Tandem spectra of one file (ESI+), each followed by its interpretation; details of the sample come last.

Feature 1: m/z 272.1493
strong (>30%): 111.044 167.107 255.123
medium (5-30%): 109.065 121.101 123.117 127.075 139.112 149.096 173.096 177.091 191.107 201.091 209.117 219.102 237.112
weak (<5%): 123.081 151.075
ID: C13H22NO5+; most likely C13H18O5 as [M+NH4]+. No structure assigned. Eluted at 269 s.
Annotated peaks: 109.065: C7H9O+; 111.044: C6H7O2+; 127.075: C7H11O2+; 139.112: C9H15O+; 149.096: C10H13O+; 151.075: C9H11O2+; 167.107: C10H15O2+; 173.096: C12H13O+; 177.091: C11H13O2+; 191.107: C12H15O2+; 201.091: C13H13O2+; 209.117: C12H17O3+; 219.102: C13H15O3+; 237.112: C13H17O4+; 255.123: C13H19O5+

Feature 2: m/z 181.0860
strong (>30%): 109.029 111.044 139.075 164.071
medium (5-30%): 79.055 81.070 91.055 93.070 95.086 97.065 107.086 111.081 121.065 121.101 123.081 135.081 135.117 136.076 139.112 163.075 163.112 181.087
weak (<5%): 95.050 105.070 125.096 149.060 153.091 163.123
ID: Ion formula C10H13O3+; adduct and structure open. Eluted at 272 s.
Annotated peaks: 79.055: C6H7+; 81.070: C6H9+; 91.055: C7H7+; 93.070: C7H9+; 95.050: C6H7O+; 95.086: C7H11+; 97.065: C6H9O+; 105.070: C8H9+; 107.086: C8H11+; 109.029: C6H5O2+; 111.044: C6H7O2+; 111.081: C7H11O+; 121.065: C8H9O+; 139.075: C8H11O2+; 149.060: C9H9O2+; 153.091: C9H13O2+; 163.075: C10H11O2+; 181.087: C10H13O3+ precursor

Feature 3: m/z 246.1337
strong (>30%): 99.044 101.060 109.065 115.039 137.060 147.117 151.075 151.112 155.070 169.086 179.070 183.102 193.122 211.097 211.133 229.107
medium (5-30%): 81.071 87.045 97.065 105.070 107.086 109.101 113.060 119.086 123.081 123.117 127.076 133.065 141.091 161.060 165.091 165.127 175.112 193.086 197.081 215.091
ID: C11H20NO5+; most likely C11H16O5 as [M+NH4]+. No structure assigned. Eluted at 273 s.
Annotated peaks: 81.071: C6H9+; 87.045: C4H7O2+; 97.065: C6H9O+; 99.044: C5H7O2+; 101.060: C5H9O2+; 105.070: C8H9+; 107.086: C8H11+; 109.065: C7H9O+; 109.101: C8H13+; 113.060: C6H9O2+; 115.039: C5H7O3+; 119.086: C9H11+; 127.076: C7H11O2+; 133.065: C9H9O+; 137.060: C8H9O2+; 141.091: C8H13O2+; 151.075: C9H11O2+; 151.112: C10H15O+; 155.070: C8H11O3+; 161.060: C10H9O2+; 165.091: C10H13O2+; 169.086: C9H13O3+; 179.070: C10H11O3+; 183.102: C10H15O3+; 193.086: C11H13O3+; 197.081: C10H13O4+; 211.097: C11H15O4+; 215.091: C10H15O5+; 229.107: C11H17O5+

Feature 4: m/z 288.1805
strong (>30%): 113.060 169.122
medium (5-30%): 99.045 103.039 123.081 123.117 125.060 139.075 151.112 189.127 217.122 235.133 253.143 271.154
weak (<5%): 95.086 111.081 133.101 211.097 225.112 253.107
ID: C14H26NO5+; most likely C14H22O5 as [M+NH4]+. No structure assigned. Eluted at 271 s.
Annotated peaks: 95.086: C7H11+; 99.045: C5H7O2+; 103.039: C4H7O3+; 111.081: C7H11O+; 113.060: C6H9O2+; 125.060: C7H9O2+; 139.075: C8H11O2+; 151.112: C10H15O+; 169.122: C10H17O2+; 189.127: C13H17O+; 211.097: C11H15O4+; 217.122: C14H17O2+; 225.112: C12H17O4+; 235.133: C14H19O3+; 253.143: C14H21O4+

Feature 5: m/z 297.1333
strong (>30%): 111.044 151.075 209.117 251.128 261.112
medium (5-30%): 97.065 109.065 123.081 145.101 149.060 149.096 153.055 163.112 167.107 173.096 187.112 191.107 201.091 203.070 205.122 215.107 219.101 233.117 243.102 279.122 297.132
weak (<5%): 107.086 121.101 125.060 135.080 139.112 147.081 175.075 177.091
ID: Ion formula C15H21O6+; adduct and structure open. Eluted at 274 s.
Annotated peaks: 97.065: C6H9O+; 107.086: C8H11+; 109.065: C7H9O+; 111.044: C6H7O2+; 125.060: C7H9O2+; 139.112: C9H15O+; 145.101: C11H13+; 147.081: C10H11O+; 149.060: C9H9O2+; 149.096: C10H13O+; 151.075: C9H11O2+; 153.055: C8H9O3+; 163.112: C11H15O+; 167.107: C10H15O2+; 173.096: C12H13O+; 175.075: C11H11O2+; 177.091: C11H13O2+; 187.112: C13H15O+; 191.107: C12H15O2+; 201.091: C13H13O2+; 203.070: C12H11O3+; 205.122: C13H17O2+; 209.117: C12H17O3+; 215.107: C14H15O2+; 219.101: C13H15O3+; 233.117: C14H17O3+; 243.102: C15H15O3+; 251.128: C14H19O4+; 261.112: C15H17O4+; 297.132: C15H21O6+ precursor

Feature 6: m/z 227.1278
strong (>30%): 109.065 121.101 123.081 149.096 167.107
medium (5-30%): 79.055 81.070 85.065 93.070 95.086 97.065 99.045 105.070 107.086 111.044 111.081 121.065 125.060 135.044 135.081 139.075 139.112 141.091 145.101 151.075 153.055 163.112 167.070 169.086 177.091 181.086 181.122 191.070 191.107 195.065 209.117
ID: Ion formula C12H19O4+; adduct and structure open. Eluted at 270 s.
Annotated peaks: 79.055: C6H7+; 81.070: C6H9+; 85.065: C5H9O+; 93.070: C7H9+; 95.086: C7H11+; 97.065: C6H9O+; 99.045: C5H7O2+; 105.070: C8H9+; 107.086: C8H11+; 109.065: C7H9O+; 111.044: C6H7O2+; 111.081: C7H11O+; 121.065: C8H9O+; 125.060: C7H9O2+; 139.075: C8H11O2+; 139.112: C9H15O+; 141.091: C8H13O2+; 145.101: C11H13+; 149.096: C10H13O+; 151.075: C9H11O2+; 153.055: C8H9O3+; 163.112: C11H15O+; 167.070: C9H11O3+; 167.107: C10H15O2+; 169.086: C9H13O3+; 177.091: C11H13O2+; 181.086: C10H13O3+; 181.122: C11H17O2+; 191.107: C12H15O2+; 209.117: C12H17O3+

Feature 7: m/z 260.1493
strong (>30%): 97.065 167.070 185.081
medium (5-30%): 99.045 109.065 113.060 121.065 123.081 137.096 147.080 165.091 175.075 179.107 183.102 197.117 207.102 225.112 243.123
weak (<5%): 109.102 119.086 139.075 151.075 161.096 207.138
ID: Ion formula C12H22NO5+; adduct and structure open. Eluted at 274 s.
Annotated peaks: 97.065: C6H9O+; 99.045: C5H7O2+; 109.065: C7H9O+; 109.102: C8H13+; 113.060: C6H9O2+; 119.086: C9H11+; 121.065: C8H9O+; 139.075: C8H11O2+; 147.080: C10H11O+; 151.075: C9H11O2+; 161.096: C11H13O+; 165.091: C10H13O2+; 167.070: C9H11O3+; 175.075: C11H11O2+; 179.107: C11H15O2+; 183.102: C10H15O3+; 185.081: C9H13O4+; 197.117: C11H17O3+; 207.102: C12H15O3+; 225.112: C12H17O4+; 243.123: C12H19O5+

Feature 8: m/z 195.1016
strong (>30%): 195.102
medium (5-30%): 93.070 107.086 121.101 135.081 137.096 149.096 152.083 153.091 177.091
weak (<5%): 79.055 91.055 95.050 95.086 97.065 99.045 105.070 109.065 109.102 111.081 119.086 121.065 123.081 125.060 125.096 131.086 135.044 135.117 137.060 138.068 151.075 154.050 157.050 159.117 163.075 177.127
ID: Ion formula C11H15O3+; adduct and structure open. Eluted at 269 s.
Annotated peaks: 79.055: C6H7+; 91.055: C7H7+; 93.070: C7H9+; 95.050: C6H7O+; 95.086: C7H11+; 97.065: C6H9O+; 99.045: C5H7O2+; 105.070: C8H9+; 107.086: C8H11+; 109.065: C7H9O+; 109.102: C8H13+; 111.081: C7H11O+; 119.086: C9H11+; 121.065: C8H9O+; 125.060: C7H9O2+; 131.086: C10H11+; 135.044: C8H7O2+; 137.060: C8H9O2+; 149.096: C10H13O+; 151.075: C9H11O2+; 152.083: C9H12O2+•; 153.091: C9H13O2+; 163.075: C10H11O2+; 177.091: C11H13O2+; 195.102: C11H15O3+ precursor

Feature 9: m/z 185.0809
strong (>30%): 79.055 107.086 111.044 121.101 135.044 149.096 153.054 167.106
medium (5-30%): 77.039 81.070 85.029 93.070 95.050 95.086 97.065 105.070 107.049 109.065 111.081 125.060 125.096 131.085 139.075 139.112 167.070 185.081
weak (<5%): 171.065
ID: Ion formula C9H13O4+; adduct and structure open. Eluted at 271 s.
Annotated peaks: 77.039: C6H5+; 79.055: C6H7+; 81.070: C6H9+; 85.029: C4H5O2+; 93.070: C7H9+; 95.050: C6H7O+; 95.086: C7H11+; 97.065: C6H9O+; 105.070: C8H9+; 107.049: C7H7O+; 107.086: C8H11+; 109.065: C7H9O+; 111.044: C6H7O2+; 111.081: C7H11O+; 125.060: C7H9O2+; 135.044: C8H7O2+; 139.075: C8H11O2+; 153.054: C8H9O3+; 167.070: C9H11O3+; 171.065: C8H11O4+; 185.081: C9H13O4+ precursor

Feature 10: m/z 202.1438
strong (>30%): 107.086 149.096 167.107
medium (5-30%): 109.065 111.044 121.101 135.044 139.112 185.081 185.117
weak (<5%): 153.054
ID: C10H20NO3+; most likely C10H16O3 as [M+NH4]+. No structure assigned. Likely class: Lactones. Eluted at 270 s.
Possible structures for C10H16O3 [M+NH4]+ (probability): CC(=O)CCCCC1CCC(=O)O1 (in silico) 0.17; CC(=O)CCC1CC(=O)OC1(C)C 0.03; 6,6-dimethyl-5-(2-oxopropyl)oxan-2-one, CC(=O)CC1CCC(=O)OC1(C)C 0.03; none of these 0.77
Annotated peaks: 107.086: C8H11+; 109.065: C7H9O+; 111.044: C6H7O2+; 139.112: C9H15O+; 149.096: C10H13O+; 167.107: C10H15O2+; 185.117: C10H17O3+

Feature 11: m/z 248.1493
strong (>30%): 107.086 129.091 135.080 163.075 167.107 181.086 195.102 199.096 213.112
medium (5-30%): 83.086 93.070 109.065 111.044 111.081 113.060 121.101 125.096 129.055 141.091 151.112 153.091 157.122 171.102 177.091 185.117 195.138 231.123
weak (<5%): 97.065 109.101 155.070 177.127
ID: C11H22NO5+; most likely C11H18O5 as [M+NH4]+. No structure assigned. Eluted at 271 s.
Annotated peaks: 83.086: C6H11+; 93.070: C7H9+; 97.065: C6H9O+; 107.086: C8H11+; 109.065: C7H9O+; 109.101: C8H13+; 111.044: C6H7O2+; 111.081: C7H11O+; 113.060: C6H9O2+; 129.055: C6H9O3+; 129.091: C7H13O2+; 141.091: C8H13O2+; 151.112: C10H15O+; 153.091: C9H13O2+; 155.070: C8H11O3+; 157.122: C9H17O2+; 163.075: C10H11O2+; 167.107: C10H15O2+; 171.102: C9H15O3+; 177.091: C11H13O2+; 181.086: C10H13O3+; 185.117: C10H17O3+; 195.102: C11H15O3+; 199.096: C10H15O4+; 213.112: C11H17O4+; 231.123: C11H19O5+

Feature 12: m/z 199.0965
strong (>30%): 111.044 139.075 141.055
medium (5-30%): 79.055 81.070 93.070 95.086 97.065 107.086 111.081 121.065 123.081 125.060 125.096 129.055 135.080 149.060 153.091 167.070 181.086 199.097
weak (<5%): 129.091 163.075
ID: Ion formula C10H15O4+; adduct and structure open. Eluted at 270 s.
Annotated peaks: 79.055: C6H7+; 81.070: C6H9+; 93.070: C7H9+; 95.086: C7H11+; 97.065: C6H9O+; 107.086: C8H11+; 111.044: C6H7O2+; 111.081: C7H11O+; 121.065: C8H9O+; 125.060: C7H9O2+; 129.055: C6H9O3+; 129.091: C7H13O2+; 139.075: C8H11O2+; 141.055: C7H9O3+; 149.060: C9H9O2+; 153.091: C9H13O2+; 163.075: C10H11O2+; 167.070: C9H11O3+; 181.086: C10H13O3+; 199.097: C10H15O4+ precursor

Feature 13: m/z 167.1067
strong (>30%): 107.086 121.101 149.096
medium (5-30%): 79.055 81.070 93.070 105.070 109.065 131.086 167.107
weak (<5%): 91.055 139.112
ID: Ion formula C10H15O2+; adduct and structure open. May be an in-source fragment. Eluted at 274 s.
Annotated peaks: 79.055: C6H7+; 81.070: C6H9+; 91.055: C7H7+; 93.070: C7H9+; 105.070: C8H9+; 107.086: C8H11+; 109.065: C7H9O+; 131.086: C10H11+; 139.112: C9H15O+; 149.096: C10H13O+; 167.107: C10H15O2+ precursor

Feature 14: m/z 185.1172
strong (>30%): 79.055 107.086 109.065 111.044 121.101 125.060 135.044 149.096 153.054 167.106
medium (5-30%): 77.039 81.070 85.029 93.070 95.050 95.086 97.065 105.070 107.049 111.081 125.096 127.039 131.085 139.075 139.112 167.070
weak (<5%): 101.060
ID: C10H17O3+; most likely C10H16O3 as [M+H]+. No structure assigned. Eluted at 273 s.
Annotated peaks: 77.039: C6H5+; 79.055: C6H7+; 81.070: C6H9+; 85.029: C4H5O2+; 93.070: C7H9+; 95.050: C6H7O+; 95.086: C7H11+; 97.065: C6H9O+; 101.060: C5H9O2+; 105.070: C8H9+; 107.049: C7H7O+; 107.086: C8H11+; 109.065: C7H9O+; 111.044: C6H7O2+; 111.081: C7H11O+; 125.060: C7H9O2+; 127.039: C6H7O3+; 131.085: C10H11+; 139.075: C8H11O2+; 139.112: C9H15O+; 149.096: C10H13O+; 167.106: C10H15O2+

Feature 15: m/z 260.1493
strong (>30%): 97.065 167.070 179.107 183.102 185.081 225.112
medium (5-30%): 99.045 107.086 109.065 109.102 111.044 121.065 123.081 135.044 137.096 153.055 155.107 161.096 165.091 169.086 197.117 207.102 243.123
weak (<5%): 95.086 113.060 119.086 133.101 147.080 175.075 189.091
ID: Ion formula C12H22NO5+; adduct and structure open. Eluted at 268 s.
Annotated peaks: 95.086: C7H11+; 97.065: C6H9O+; 99.045: C5H7O2+; 107.086: C8H11+; 109.065: C7H9O+; 109.102: C8H13+; 111.044: C6H7O2+; 113.060: C6H9O2+; 119.086: C9H11+; 121.065: C8H9O+; 135.044: C8H7O2+; 147.080: C10H11O+; 155.107: C9H15O2+; 161.096: C11H13O+; 165.091: C10H13O2+; 167.070: C9H11O3+; 169.086: C9H13O3+; 175.075: C11H11O2+; 179.107: C11H15O2+; 183.102: C10H15O3+; 185.081: C9H13O4+; 189.091: C12H13O2+; 197.117: C11H17O3+; 207.102: C12H15O3+; 225.112: C12H17O4+; 243.123: C12H19O5+

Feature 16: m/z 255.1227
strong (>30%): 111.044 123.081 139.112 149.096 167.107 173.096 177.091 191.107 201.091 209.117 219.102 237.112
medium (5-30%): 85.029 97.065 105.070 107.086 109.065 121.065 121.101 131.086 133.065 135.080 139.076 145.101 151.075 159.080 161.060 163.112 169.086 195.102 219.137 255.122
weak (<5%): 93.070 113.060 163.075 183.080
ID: C13H19O5+; most likely C13H18O5 as [M+H]+. No structure assigned. Eluted at 269 s.
Annotated peaks: 85.029: C4H5O2+; 93.070: C7H9+; 97.065: C6H9O+; 105.070: C8H9+; 107.086: C8H11+; 109.065: C7H9O+; 111.044: C6H7O2+; 113.060: C6H9O2+; 121.065: C8H9O+; 131.086: C10H11+; 133.065: C9H9O+; 139.076: C8H11O2+; 139.112: C9H15O+; 145.101: C11H13+; 149.096: C10H13O+; 151.075: C9H11O2+; 159.080: C11H11O+; 161.060: C10H9O2+; 163.075: C10H11O2+; 163.112: C11H15O+; 167.107: C10H15O2+; 169.086: C9H13O3+; 173.096: C12H13O+; 177.091: C11H13O2+; 183.080: C13H11O+; 191.107: C12H15O2+; 195.102: C11H15O3+; 201.091: C13H13O2+; 209.117: C12H17O3+; 219.102: C13H15O3+; 237.112: C13H17O4+; 255.122: C13H19O5+ precursor

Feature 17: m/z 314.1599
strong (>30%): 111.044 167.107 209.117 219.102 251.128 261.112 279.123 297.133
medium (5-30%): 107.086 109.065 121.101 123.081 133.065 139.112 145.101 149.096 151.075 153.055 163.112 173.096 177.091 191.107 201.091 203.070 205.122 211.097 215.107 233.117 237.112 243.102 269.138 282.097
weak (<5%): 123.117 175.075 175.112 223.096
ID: Ion formula C15H24NO6+; adduct and structure open. Eluted at 272 s.
Annotated peaks: 107.086: C8H11+; 109.065: C7H9O+; 111.044: C6H7O2+; 133.065: C9H9O+; 139.112: C9H15O+; 145.101: C11H13+; 149.096: C10H13O+; 151.075: C9H11O2+; 153.055: C8H9O3+; 163.112: C11H15O+; 167.107: C10H15O2+; 173.096: C12H13O+; 175.112: C12H15O+; 177.091: C11H13O2+; 191.107: C12H15O2+; 201.091: C13H13O2+; 203.070: C12H11O3+; 205.122: C13H17O2+; 209.117: C12H17O3+; 211.097: C11H15O4+; 215.107: C14H15O2+; 219.102: C13H15O3+; 233.117: C14H17O3+; 237.112: C13H17O4+; 243.102: C15H15O3+; 251.128: C14H19O4+; 261.112: C15H17O4+; 269.138: C14H21O5+; 279.123: C15H19O5+

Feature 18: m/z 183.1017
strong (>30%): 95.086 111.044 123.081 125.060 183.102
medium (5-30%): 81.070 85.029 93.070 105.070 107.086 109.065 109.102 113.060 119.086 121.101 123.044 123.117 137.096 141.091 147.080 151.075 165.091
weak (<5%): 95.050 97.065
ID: Level 3: related to the [M+H]+ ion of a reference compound, COc1ccc(OC)c(CCN)c1, with +O -HN (+0.9840 Da). That gives C10H14O3 ([M+H]+). Treat the relationship as a lead only. May be an in-source fragment of scan 15. Eluted at 267 s.
Annotated peaks: 81.070: C6H9+; 93.070: C7H9+; 95.086: C7H11+; 97.065: C6H9O+; 105.070: C8H9+; 107.086: C8H11+; 109.065: C7H9O+; 109.102: C8H13+; 111.044: C6H7O2+; 113.060: C6H9O2+; 119.086: C9H11+; 123.044: C7H7O2+; 125.060: C7H9O2+; 141.091: C8H13O2+; 147.080: C10H11O+; 151.075: C9H11O2+; 165.091: C10H13O2+; 183.102: C10H15O3+ precursor

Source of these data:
Source given for the study: environmental samples
MS platform: Q Exactive
Preparation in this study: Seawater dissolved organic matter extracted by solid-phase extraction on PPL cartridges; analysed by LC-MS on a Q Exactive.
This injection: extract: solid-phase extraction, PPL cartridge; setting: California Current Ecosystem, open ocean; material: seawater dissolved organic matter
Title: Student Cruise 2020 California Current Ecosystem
